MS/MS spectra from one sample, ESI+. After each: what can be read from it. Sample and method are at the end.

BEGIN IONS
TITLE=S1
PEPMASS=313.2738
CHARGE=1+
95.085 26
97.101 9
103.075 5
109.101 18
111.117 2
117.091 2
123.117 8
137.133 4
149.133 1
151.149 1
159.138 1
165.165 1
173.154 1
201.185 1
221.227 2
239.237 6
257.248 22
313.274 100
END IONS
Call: Ion formula C19H37O3+; adduct and structure open. Likely class: Glycerolipids. RT = 3659 s.
Peak assignments: 95.085 C7H11+; 97.101 C7H13+; 103.075 C5H11O2+; 109.101 C8H13+; 111.117 C8H15+; 117.091 C6H13O2+; 123.117 C9H15+; 137.133 C10H17+; 149.133 C11H17+; 151.149 C11H19+; 159.138 C9H19O2+; 165.165 C12H21+; 173.154 C10H21O2+; 201.185 C12H25O2+; 221.227 C16H29+ loss of C3H8O3; 239.237 C16H31O+ loss of C3H6O2; 257.248 C16H33O2+ loss of C3H4O; 313.274 C19H37O3+ (precursor)

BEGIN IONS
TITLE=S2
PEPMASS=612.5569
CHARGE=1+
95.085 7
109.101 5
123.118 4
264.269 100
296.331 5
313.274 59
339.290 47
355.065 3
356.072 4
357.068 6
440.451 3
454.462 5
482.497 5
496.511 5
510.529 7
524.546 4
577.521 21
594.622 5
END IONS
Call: Ion formula C37H74NO5+; adduct and structure open. RT = 3671 s.
Peak assignments: 95.085 C7H11+; 109.101 C8H13+; 123.118 C9H15+; 264.269 C18H34N+; 296.331 C20H42N+; 313.274 C19H37O3+; 339.290 C21H39O3+; 454.462 C29H60NO2+; 496.511 C32H66NO2+; 577.521 C37H69O4+ loss of H2O + NH3

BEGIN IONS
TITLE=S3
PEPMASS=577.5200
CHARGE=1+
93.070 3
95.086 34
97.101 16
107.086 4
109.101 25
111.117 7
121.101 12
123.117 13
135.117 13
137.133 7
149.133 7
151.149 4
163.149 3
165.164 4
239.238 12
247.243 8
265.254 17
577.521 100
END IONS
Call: Ion formula C37H69O4+; adduct and structure open. Likely class: Glycerolipids. RT = 3675 s.
Peak assignments: 93.070 C7H9+; 95.086 C7H11+; 97.101 C7H13+; 107.086 C8H11+; 109.101 C8H13+; 111.117 C8H15+; 121.101 C9H13+; 123.117 C9H15+; 135.117 C10H15+; 137.133 C10H17+; 149.133 C11H17+; 151.149 C11H19+; 163.149 C12H19+; 165.164 C12H21+; 239.238 C16H31O+; 247.243 C18H31+; 265.254 C18H33O+; 577.521 C37H69O4+ (precursor)

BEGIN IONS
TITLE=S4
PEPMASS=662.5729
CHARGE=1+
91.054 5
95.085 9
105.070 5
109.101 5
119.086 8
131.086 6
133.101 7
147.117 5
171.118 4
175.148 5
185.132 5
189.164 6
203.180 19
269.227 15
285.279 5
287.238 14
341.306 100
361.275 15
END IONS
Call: [M+NH4]+ of DG 18:0_20:4, C41H72O5; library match, given at the level the spectrum supports. RT = 3704 s.
Peak assignments: 91.054 C7H7+; 95.085 C7H11+; 105.070 C8H9+; 109.101 C8H13+; 119.086 C9H11+; 131.086 C10H11+; 133.101 C10H13+; 147.117 C11H15+; 171.118 C13H15+; 175.148 C13H19+; 185.132 C14H17+; 189.164 C14H21+; 203.180 C15H23+; 269.227 C20H29+; 285.279 C18H37O2+; 287.238 C20H31O+; 341.306 C21H41O3+; 361.275 C23H37O3+

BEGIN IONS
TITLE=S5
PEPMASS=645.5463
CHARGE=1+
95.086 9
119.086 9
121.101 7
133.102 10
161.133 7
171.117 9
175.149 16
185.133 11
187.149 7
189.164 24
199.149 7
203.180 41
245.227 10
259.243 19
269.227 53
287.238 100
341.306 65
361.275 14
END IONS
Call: C41H73O5+; most likely C41H72O5 as [M+H]+. No structure assigned. RT = 3705 s.
Peak assignments: 95.086 C7H11+; 119.086 C9H11+; 121.101 C9H13+; 133.102 C10H13+; 161.133 C12H17+; 171.117 C13H15+; 175.149 C13H19+; 185.133 C14H17+; 187.149 C14H19+; 189.164 C14H21+; 199.149 C15H19+; 203.180 C15H23+; 245.227 C18H29+; 259.243 C19H31+; 269.227 C20H29+; 287.238 C20H31O+; 341.306 C21H41O3+; 361.275 C23H37O3+

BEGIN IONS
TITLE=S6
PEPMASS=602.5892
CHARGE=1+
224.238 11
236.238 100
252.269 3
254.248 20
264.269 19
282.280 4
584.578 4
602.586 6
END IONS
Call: Ion formula C40H76NO2+; adduct and structure open. Likely class: Sphingolipids. RT = 3715 s.
Peak assignments: 224.238 C15H30N+; 236.238 C16H30N+; 254.248 C16H32NO+; 264.269 C18H34N+; 602.586 C40H76NO2+ (precursor)

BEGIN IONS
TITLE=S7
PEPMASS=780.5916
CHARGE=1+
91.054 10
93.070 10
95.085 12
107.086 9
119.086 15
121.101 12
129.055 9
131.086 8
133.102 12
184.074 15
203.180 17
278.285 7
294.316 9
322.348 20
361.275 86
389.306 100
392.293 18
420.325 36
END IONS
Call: Ion formula C45H83NO7P+; adduct and structure open. Likely class: Glycerophospholipids. RT = 3724 s.
Peak assignments: 91.054 C7H7+; 93.070 C7H9+; 95.085 C7H11+; 107.086 C8H11+; 119.086 C9H11+; 121.101 C9H13+; 129.055 C6H9O3+; 131.086 C10H11+; 133.102 C10H13+; 184.074 C5H15NO4P+; 203.180 C15H23+; 278.285 C19H36N+; 294.316 C20H40N+; 322.348 C22H44N+; 361.275 C23H37O3+; 389.306 C25H41O3+; 392.293 C20H43NO4P+

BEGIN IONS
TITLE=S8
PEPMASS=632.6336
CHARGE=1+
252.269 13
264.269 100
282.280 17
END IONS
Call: Cer 18:1;O2/24:0, C42H83NO3, [M+H-H2O]+; ceramide by its class-specific fragments. Double-bond positions are not determined. RT = 3748 s.
Peak assignments: 252.269 C17H34N+; 264.269 C18H34N+; 282.280 C18H36NO+

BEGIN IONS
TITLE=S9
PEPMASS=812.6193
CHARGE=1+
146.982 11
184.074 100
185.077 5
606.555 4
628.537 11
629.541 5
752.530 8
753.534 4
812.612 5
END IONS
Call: C46H87NO8P+; most likely C46H86NO8P as [M+H]+. No structure assigned. Likely class: Glycerophospholipids. RT = 3764 s.
Peak assignments: 184.074 C5H15NO4P+; 812.612 C46H87NO8P+ (precursor)

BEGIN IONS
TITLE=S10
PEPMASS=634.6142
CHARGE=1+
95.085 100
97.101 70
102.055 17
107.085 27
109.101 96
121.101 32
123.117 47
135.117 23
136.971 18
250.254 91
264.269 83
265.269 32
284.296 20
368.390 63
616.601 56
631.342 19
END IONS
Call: C41H80NO3+; most likely C41H79NO3 as [M+H]+. No structure assigned. Likely class: Sphingolipids. RT = 3774 s.
Peak assignments: 95.085 C7H11+; 97.101 C7H13+; 102.055 C4H8NO2+; 107.085 C8H11+; 109.101 C8H13+; 121.101 C9H13+; 123.117 C9H15+; 135.117 C10H15+; 250.254 C17H32N+; 264.269 C18H34N+; 284.296 C18H38NO+; 368.390 C24H50NO+; 616.601 C41H78NO2+ loss of H2O

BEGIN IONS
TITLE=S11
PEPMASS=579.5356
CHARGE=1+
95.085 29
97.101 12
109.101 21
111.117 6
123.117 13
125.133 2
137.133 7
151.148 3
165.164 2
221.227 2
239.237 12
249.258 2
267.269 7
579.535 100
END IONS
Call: Ion formula C37H71O4+; adduct and structure open. Likely class: Glycerolipids. RT = 3803 s.
Peak assignments: 95.085 C7H11+; 97.101 C7H13+; 109.101 C8H13+; 111.117 C8H15+; 123.117 C9H15+; 125.133 C9H17+; 137.133 C10H17+; 151.148 C11H19+; 165.164 C12H21+; 221.227 C16H29+; 239.237 C16H31O+; 249.258 C18H33+; 267.269 C18H35O+; 579.535 C37H71O4+ (precursor)

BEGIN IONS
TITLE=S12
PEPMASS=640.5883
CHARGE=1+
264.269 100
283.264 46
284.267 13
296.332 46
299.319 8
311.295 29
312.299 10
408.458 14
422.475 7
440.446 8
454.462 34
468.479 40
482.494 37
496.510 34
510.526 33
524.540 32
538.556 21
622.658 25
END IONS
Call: Ion formula C39H78NO5+; adduct and structure open. RT = 3811 s.
Peak assignments: 264.269 C18H34N+; 283.264 C18H35O2+; 296.332 C20H42N+; 311.295 C20H39O2+; 408.458 C28H58N+; 440.446 C28H58NO2+; 454.462 C29H60NO2+; 468.479 C30H62NO2+; 482.494 C31H64NO2+; 496.510 C32H66NO2+; 510.526 C33H68NO2+; 524.540 C34H70NO2+; 538.556 C35H72NO2+

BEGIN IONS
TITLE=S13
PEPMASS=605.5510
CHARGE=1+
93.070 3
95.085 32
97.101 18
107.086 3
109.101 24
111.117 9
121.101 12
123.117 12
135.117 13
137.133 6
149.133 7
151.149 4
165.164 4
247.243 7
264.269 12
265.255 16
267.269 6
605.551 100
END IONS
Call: C39H73O4+; most likely C39H74O5 as [M+H-H2O]+. No structure assigned. Likely class: Glycerolipids. RT = 3814 s.
Peak assignments: 93.070 C7H9+; 95.085 C7H11+; 97.101 C7H13+; 107.086 C8H11+; 109.101 C8H13+; 111.117 C8H15+; 121.101 C9H13+; 123.117 C9H15+; 135.117 C10H15+; 137.133 C10H17+; 149.133 C11H17+; 151.149 C11H19+; 165.164 C12H21+; 247.243 C18H31+; 267.269 C18H35O+; 605.551 C39H73O4+ (precursor)

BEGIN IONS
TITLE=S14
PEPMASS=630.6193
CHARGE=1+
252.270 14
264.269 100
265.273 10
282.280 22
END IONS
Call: [M+H-H2O]+ of Cer 18:1;O2/24:1, C42H81NO3 (rule-based lipid annotation). RT = 3827 s.
Peak assignments: 252.270 C17H34N+; 264.269 C18H34N+; 282.280 C18H36NO+

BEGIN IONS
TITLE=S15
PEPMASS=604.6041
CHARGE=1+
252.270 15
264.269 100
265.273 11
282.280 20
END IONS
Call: ceramide; Cer 18:1;O2/22:0; C40H79NO3; [M+H-H2O]+. Double-bond positions are not determined. RT = 3828 s.
Peak assignments: 252.270 C17H34N+; 264.269 C18H34N+; 282.280 C18H36NO+

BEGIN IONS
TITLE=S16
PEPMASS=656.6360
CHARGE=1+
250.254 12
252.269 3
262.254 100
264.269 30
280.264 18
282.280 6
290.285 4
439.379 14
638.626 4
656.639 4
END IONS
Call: Ion formula C44H82NO2+; adduct and structure open. RT = 3862 s.
Peak assignments: 250.254 C17H32N+; 262.254 C18H32N+; 264.269 C18H34N+; 280.264 C18H34NO+; 282.280 C18H36NO+; 290.285 C20H36N+; 656.639 C44H82NO2+ (precursor)

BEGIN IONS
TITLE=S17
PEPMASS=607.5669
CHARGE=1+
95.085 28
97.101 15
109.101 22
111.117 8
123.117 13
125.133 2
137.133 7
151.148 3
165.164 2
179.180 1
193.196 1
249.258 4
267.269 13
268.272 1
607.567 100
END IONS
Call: Ion formula C39H75O4+; adduct and structure open. Likely class: Glycerolipids. RT = 3919 s.
Peak assignments: 95.085 C7H11+; 97.101 C7H13+; 109.101 C8H13+; 111.117 C8H15+; 123.117 C9H15+; 125.133 C9H17+; 137.133 C10H17+; 151.148 C11H19+; 165.164 C12H21+; 249.258 C18H33+; 267.269 C18H35O+; 607.567 C39H75O4+ (precursor)

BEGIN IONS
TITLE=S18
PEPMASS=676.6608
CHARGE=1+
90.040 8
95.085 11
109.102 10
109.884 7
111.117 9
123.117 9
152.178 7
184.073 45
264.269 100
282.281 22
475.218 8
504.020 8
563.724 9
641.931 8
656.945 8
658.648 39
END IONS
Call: ceramide; Cer 18:1;O2/26:1; C44H85NO3; [M+H]+. RT = 3937 s.
Peak assignments: 95.085 C7H11+; 109.102 C8H13+; 111.117 C8H15+; 123.117 C9H15+; 264.269 C18H34N+; 282.281 C18H36NO+; 658.648 C44H84NO2+ loss of H2O

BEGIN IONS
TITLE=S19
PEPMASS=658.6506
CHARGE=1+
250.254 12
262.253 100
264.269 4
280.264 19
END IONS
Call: Ion formula C44H84NO2+; adduct and structure open. Likely class: Fatty Acyls. RT = 3973 s.
Peak assignments: 250.254 C17H32N+; 262.253 C18H32N+; 264.269 C18H34N+; 280.264 C18H34NO+

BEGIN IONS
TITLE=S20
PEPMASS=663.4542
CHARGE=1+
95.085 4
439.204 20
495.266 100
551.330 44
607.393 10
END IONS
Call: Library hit: Tris(2,4-di-tert-butylphenyl)phosphate; C42H63O4P; [M+H]+; CC(C)(C)c1ccc(OP(=O)(Oc2ccc(C(C)(C)C)cc2C(C)(C)C)Oc2ccc(C(C)(C)C)cc2C(C)(C)C)c(C(C)(C)C)c1. Compound class: Organic acids and derivatives / Organic phosphoric acids and derivatives. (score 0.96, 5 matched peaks). RT = 4010 s.
Peak assignments: 439.204 C26H32O4P+; 495.266 C30H40O4P+; 551.330 C34H48O4P+; 607.393 C38H56O4P+ loss of C4H8

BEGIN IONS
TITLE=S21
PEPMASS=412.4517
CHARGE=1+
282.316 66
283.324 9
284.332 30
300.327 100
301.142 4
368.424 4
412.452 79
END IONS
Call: C27H58NO+; most likely C27H58NO as [M]+. No structure assigned. Likely class: Organonitrogen compounds. RT = 4022 s.
Peak assignments: 282.316 C19H40N+; 284.332 C19H42N+; 300.327 C19H42NO+; 412.452 C27H58NO+ (precursor)

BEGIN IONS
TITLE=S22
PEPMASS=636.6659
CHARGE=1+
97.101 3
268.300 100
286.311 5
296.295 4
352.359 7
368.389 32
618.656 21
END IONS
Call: C42H86NO2+; most likely C42H85NO2 as [M+H]+. No structure assigned. RT = 4025 s.
Candidates for C42H85NO2 [M+H]+, with the chance of each: N-[(2S,3R)-3-hydroxyoctadecan-2-yl]tetracosanamide, CCCCCCCCCCCCCCCCCCCCCCCC(=O)NC(C)C(O)CCCCCCCCCCCCCCC (12%); CCCCCCCCCCCCCCCCCCCCCCCC(=O)NCCC(O)CCCCCCCCCCCCCCC (in silico) (5%); N-(1-hydroxyoctadecan-2-yl)tetracosanamide, CCCCCCCCCCCCCCCCCCCCCCCC(=O)NC(CO)CCCCCCCCCCCCCCCC (3%); something else (80%)
Peak assignments: 268.300 C18H38N+; 286.311 C18H40NO+; 352.359 C23H46NO+; 368.389 C24H50NO+; 618.656 C42H84NO+ loss of H2O

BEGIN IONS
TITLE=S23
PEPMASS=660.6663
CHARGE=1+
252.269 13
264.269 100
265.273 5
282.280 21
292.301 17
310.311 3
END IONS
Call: Fragments are those of a ceramide. Mass fits Cer 18:1;O2/26:0, C44H87NO3, as [M+H-H2O]+. RT = 4028 s.
Peak assignments: 252.269 C17H34N+; 264.269 C18H34N+; 282.280 C18H36NO+; 292.301 C20H38N+

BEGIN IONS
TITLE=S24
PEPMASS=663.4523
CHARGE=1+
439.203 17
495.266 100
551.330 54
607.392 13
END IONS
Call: [M+H]+, C42H63O4P, CC(C)(C)c1ccc(OP(=O)(Oc2ccc(C(C)(C)C)cc2C(C)(C)C)Oc2ccc(C(C)(C)C)cc2C(C)(C)C)c(C(C)(C)C)c1, Tris(2,4-di-tert-butylphenyl)phosphate [level 2]. RT = 4076 s.
Peak assignments: 439.203 C26H32O4P+; 495.266 C30H40O4P+; 551.330 C34H48O4P+; 607.392 C38H56O4P+ loss of C4H8

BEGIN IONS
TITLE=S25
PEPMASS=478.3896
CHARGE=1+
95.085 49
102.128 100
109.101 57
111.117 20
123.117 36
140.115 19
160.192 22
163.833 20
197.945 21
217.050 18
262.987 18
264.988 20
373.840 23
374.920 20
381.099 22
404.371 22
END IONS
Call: Ion formula C29H52NO4+; adduct and structure open. RT = 4119 s.
Peak assignments: 95.085 C7H11+; 102.128 C6H16N+; 109.101 C8H13+; 111.117 C8H15+; 123.117 C9H15+

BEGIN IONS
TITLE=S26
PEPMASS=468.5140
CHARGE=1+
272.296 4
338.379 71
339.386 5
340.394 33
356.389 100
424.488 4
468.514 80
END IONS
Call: C31H66NO+; most likely C31H66NO as [M]+. No structure assigned. RT = 4211 s.
Peak assignments: 338.379 C23H48N+; 340.394 C23H50N+; 356.389 C23H50NO+; 424.488 C29H62N+ loss of C2H4O; 468.514 C31H66NO+ (precursor)

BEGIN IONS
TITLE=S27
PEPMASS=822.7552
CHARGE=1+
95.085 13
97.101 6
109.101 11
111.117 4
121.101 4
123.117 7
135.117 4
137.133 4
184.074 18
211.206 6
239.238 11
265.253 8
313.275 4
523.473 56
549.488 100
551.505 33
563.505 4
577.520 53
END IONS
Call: Level 3: TG 48:1 | C51H96O6 | [M+NH4]+. RT = 4232 s.
Peak assignments: 95.085 C7H11+; 97.101 C7H13+; 109.101 C8H13+; 121.101 C9H13+; 123.117 C9H15+; 135.117 C10H15+; 137.133 C10H17+; 211.206 C14H27O+; 239.238 C16H31O+; 265.253 C18H33O+; 523.473 C33H63O4+; 549.488 C35H65O4+; 551.505 C35H67O4+; 563.505 C36H67O4+; 577.520 C37H69O4+

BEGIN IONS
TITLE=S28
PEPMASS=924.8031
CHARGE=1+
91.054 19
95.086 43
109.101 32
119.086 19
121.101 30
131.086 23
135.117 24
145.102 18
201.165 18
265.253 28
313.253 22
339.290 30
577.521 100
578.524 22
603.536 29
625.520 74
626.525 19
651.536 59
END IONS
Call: Level 3: TG 56:6 | C59H102O6 | [M+NH4]+. RT = 4234 s.
Peak assignments: 91.054 C7H7+; 95.086 C7H11+; 109.101 C8H13+; 119.086 C9H11+; 121.101 C9H13+; 131.086 C10H11+; 135.117 C10H15+; 145.102 C11H13+; 201.165 C15H21+; 265.253 C18H33O+; 313.253 C22H33O+; 339.290 C21H39O3+; 577.521 C37H69O4+; 603.536 C39H71O4+; 625.520 C41H69O4+; 651.536 C43H71O4+

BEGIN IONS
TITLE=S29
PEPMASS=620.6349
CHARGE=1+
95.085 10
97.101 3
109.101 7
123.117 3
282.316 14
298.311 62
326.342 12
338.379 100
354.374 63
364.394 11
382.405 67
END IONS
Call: Ion formula C41H82NO2+; adduct and structure open. RT = 4258 s.
Peak assignments: 95.085 C7H11+; 109.101 C8H13+; 282.316 C19H40N+; 298.311 C19H40NO+; 326.342 C21H44NO+; 338.379 C23H48N+; 354.374 C23H48NO+; 364.394 C25H50N+; 382.405 C25H52NO+

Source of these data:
Sample origin: Homo sapiens
Instrument: LTQ Orbitrap Velos
Run details: material: primary lung fibroblasts; treatment: mock infection (no virus); method: lipidomics LC-MS/MS, positive mode, HSS T3, LTQ Orbitrap Velos; time: 24 h
Dataset: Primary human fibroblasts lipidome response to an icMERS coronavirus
